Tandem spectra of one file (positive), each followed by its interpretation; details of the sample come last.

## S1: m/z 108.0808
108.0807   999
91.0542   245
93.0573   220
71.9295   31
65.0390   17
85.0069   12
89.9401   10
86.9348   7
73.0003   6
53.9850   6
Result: Composition C7H10N+; not identified further. It comes off at 32 s.
Annotated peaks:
- 108.0807 precursor
- 93.0573 C6H7N+•
- 91.0542 C7H7+ loss of NH3
- 65.0390 C5H5+ loss of C2H5N

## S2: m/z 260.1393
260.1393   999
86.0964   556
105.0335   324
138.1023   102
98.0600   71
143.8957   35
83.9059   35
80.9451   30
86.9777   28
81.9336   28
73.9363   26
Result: Ion C14H18N3O2+; neutral C14H17N3O2, RDBE 8; structure open. It comes off at 168 s.
Annotated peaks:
- 260.1393 precursor
- 138.1023 C7H12N3+ loss of C7H6O2
- 105.0335 C7H5O+ loss of C7H13N3O
- 98.0600 C5H8NO+ loss of C9H10N2O
- 86.0964 C5H12N+ loss of C9H6N2O2

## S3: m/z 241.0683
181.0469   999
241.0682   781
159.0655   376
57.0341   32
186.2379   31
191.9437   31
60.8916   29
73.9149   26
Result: C9H14O6, seen as [M+Na]+; assigned to triacetin, CC(=O)OCC(COC(C)=O)OC(C)=O. Likely class: Glycerolipids. It comes off at 179 s.
Annotated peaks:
- 241.0682 precursor
- 181.0469 C7H10NaO4+ loss of C2H4O2
- 159.0655 C7H11O4+ loss of C2H3NaO2
Ranked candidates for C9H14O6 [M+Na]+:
- triacetin, CC(=O)OCC(COC(C)=O)OC(C)=O, p=0.93
- none of these, p=0.07

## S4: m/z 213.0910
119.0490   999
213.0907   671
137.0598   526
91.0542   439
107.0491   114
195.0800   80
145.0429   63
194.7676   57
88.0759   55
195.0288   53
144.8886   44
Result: Composition C14H13O2+; not identified further. It comes off at 221 s.
Annotated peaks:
- 213.0907 precursor
- 195.0800 C14H11O+ loss of H2O
- 137.0598 C8H9O2+ loss of C6H4
- 119.0490 C8H7O+ loss of C6H6O
- 107.0491 C7H7O+ loss of C7H6O
- 91.0542 C7H7+ loss of C7H6O2

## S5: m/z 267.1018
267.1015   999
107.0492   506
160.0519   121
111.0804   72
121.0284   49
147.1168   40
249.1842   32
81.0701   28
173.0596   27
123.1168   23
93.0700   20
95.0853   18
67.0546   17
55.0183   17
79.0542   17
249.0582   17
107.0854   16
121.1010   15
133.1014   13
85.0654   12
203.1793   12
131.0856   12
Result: Composition C17H15O3+; not identified further. Likely class: Benzopyrans. It comes off at 276 s.
Annotated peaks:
- 267.1015 precursor
- 173.0596 C11H9O2+ loss of C6H6O
- 160.0519 C10H8O2+•
- 121.0284 C7H5O2+ loss of C10H10O
- 107.0492 C7H7O+ loss of C10H8O2
- 93.0700 C7H9+ loss of C10H6O3
- 81.0701 C6H9+ loss of C11H6O3

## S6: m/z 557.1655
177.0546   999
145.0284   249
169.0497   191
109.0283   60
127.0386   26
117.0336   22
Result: Composition C28H29O12+; not identified further. It comes off at 288 s.
Annotated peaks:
- 177.0546 C10H9O3+
- 169.0497 C8H9O4+
- 145.0284 C9H5O2+
- 109.0283 C6H5O2+

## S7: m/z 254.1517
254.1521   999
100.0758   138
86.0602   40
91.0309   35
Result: Composition C15H21NNaO+; not identified further. This ion alone may not settle the call. It comes off at 313 s.
Annotated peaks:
- 254.1521 precursor
- 100.0758 C5H10NO+ loss of C10H11Na
- 86.0602 C4H8NO+ loss of C11H13Na

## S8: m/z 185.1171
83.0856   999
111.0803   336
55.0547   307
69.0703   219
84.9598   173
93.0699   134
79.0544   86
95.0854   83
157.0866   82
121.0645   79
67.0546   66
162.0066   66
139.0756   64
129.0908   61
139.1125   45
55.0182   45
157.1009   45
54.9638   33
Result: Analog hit: Suberic acid | O=C(O)CCCCCCC(=O)O | [M+H-H2O]+ | delta +28.0313 | +C2H4. Ion formula C10H17O3+. Likely change: C2H4 more (chain two carbons longer, or two methyls). The formula is firmer than the structure. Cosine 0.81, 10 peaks. It comes off at 338 s.
Annotated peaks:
- 157.0866 C8H13O3+ loss of C2H4
- 139.1125 C9H15O+ loss of CH2O2
- 139.0756 C8H11O2+ loss of C2H6O
- 121.0645 C8H9O+ loss of C2H8O2
- 111.0803 C7H11O+ loss of C3H6O2
- 95.0854 C7H11+ loss of C3H6O3
- 93.0699 C7H9+ loss of C3H8O3
- 83.0856 C6H11+ loss of C4H6O3
- 79.0544 C6H7+ loss of C4H10O3
- 69.0703 C5H9+ loss of C5H8O3
- 67.0546 C5H7+ loss of C5H10O3
- 55.0547 C4H7+ loss of C6H10O3
- 55.0182 C3H3O+ loss of C7H14O2

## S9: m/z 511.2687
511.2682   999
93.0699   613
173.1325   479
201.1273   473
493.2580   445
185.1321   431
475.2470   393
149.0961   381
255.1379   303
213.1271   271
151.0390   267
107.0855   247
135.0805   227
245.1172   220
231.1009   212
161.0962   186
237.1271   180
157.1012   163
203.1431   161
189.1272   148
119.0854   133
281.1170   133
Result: Best ion formula, uncertain: C30H39O7+. It comes off at 348 s.
Annotated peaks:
- 511.2682 precursor
- 493.2580 C30H37O6+ loss of H2O
- 475.2470 C30H35O5+ loss of 2 H2O
- 281.1170 C18H17O3+
- 255.1379 C17H19O2+
- 245.1172 C15H17O3+
- 237.1271 C17H17O+
- 231.1009 C14H15O3+
- 213.1271 C15H17O+
- 203.1431 C14H19O+
- 201.1273 C14H17O+
- 189.1272 C13H17O+
- 185.1321 C14H17+
- 173.1325 C13H17+
- 161.0962 C11H13O+
- 157.1012 C12H13+
- 151.0390 C8H7O3+
- 149.0961 C10H13O+
- 135.0805 C9H11O+
- 119.0854 C9H11+
- 107.0855 C8H11+
- 93.0699 C7H9+

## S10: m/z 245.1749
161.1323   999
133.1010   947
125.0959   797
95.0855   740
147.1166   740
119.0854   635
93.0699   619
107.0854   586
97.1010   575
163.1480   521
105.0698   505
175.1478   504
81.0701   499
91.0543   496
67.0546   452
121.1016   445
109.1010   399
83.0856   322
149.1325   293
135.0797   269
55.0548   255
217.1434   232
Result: Likely formula C13H24O4 ([M+H]+, ion C13H25O4+). It comes off at 362 s.
Annotated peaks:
- 217.1434 C11H21O4+ loss of C2H4
- 163.1480 C12H19+ loss of CH6O4
- 161.1323 C12H17+ loss of CH8O4
- 149.1325 C11H17+ loss of C2H8O4
- 147.1166 C11H15+ loss of C2H10O4
- 133.1010 C10H13+ loss of C3H12O4
- 125.0959 C8H13O+ loss of C5H12O3
- 121.1016 C9H13+ loss of C4H12O4
- 119.0854 C9H11+ loss of C4H14O4
- 109.1010 C8H13+ loss of C5H12O4
- 107.0854 C8H11+ loss of C5H14O4
- 105.0698 C8H9+ loss of C5H16O4
- 97.1010 C7H13+ loss of C6H12O4
- 95.0855 C7H11+ loss of C6H14O4
- 93.0699 C7H9+ loss of C6H16O4
- 91.0543 C7H7+ loss of C6H18O4
- 83.0856 C6H11+ loss of C7H14O4
- 81.0701 C6H9+ loss of C7H16O4
- 67.0546 C5H7+ loss of C8H18O4
- 55.0548 C4H7+ loss of C9H18O4

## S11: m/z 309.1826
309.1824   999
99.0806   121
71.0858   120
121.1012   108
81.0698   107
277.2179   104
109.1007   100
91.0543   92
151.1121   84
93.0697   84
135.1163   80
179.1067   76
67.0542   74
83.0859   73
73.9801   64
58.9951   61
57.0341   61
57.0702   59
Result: Composition C19H26NaO2+; not identified further. This ion alone may not settle the call. It comes off at 374 s.
Annotated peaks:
- 309.1824 precursor
- 179.1067 C11H15O2+ loss of C8H11Na
- 151.1121 C10H15O+ loss of C9H11NaO
- 135.1163 C10H15+ loss of C9H11NaO2
- 121.1012 C9H13+ loss of C10H13NaO2
- 109.1007 C8H13+
- 99.0806 C6H11O+
- 93.0697 C7H9+
- 91.0543 C7H7+
- 83.0859 C6H11+
- 81.0698 C6H9+
- 71.0858 C5H11+
- 67.0542 C5H7+
- 57.0702 C4H9+
- 57.0341 C3H5O+

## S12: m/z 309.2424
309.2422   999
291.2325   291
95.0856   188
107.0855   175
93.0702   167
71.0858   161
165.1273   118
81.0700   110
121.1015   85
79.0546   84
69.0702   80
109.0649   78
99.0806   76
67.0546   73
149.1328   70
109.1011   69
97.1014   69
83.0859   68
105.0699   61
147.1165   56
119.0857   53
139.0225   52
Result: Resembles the [M+H-2H2O]+ spectrum of FA 18:2;O3 (m/z 293.2111); the precursor differs by +CH4. Ion formula C19H33O3+. The formula is firmer than the structure. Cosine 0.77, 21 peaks. It comes off at 378 s.
Annotated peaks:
- 309.2422 precursor
- 291.2325 C19H31O2+ loss of H2O
- 165.1273 C11H17O+ loss of C8H16O2
- 149.1328 C11H17+ loss of C8H16O3
- 147.1165 C11H15+ loss of C8H18O3
- 121.1015 C9H13+ loss of C10H20O3
- 119.0857 C9H11+ loss of C10H22O3
- 109.1011 C8H13+
- 109.0649 C7H9O+
- 107.0855 C8H11+
- 105.0699 C8H9+
- 97.1014 C7H13+
- 95.0856 C7H11+
- 93.0702 C7H9+
- 83.0859 C6H11+
- 81.0700 C6H9+
- 79.0546 C6H7+
- 71.0858 C5H11+
- 69.0702 C5H9+
- 67.0546 C5H7+

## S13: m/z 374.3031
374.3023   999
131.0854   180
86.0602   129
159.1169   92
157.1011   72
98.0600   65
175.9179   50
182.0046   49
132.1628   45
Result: Composition C22H41NNaO2+; not identified further. This ion alone may not settle the call. It comes off at 422 s.
Annotated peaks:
- 374.3023 precursor
- 159.1169 C12H15+
- 157.1011 C12H13+
- 131.0854 C10H11+
- 98.0600 C5H8NO+
- 86.0602 C4H8NO+

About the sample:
Source given for the study: environmental samples
Mass spectrometer: Q Exactive
Sample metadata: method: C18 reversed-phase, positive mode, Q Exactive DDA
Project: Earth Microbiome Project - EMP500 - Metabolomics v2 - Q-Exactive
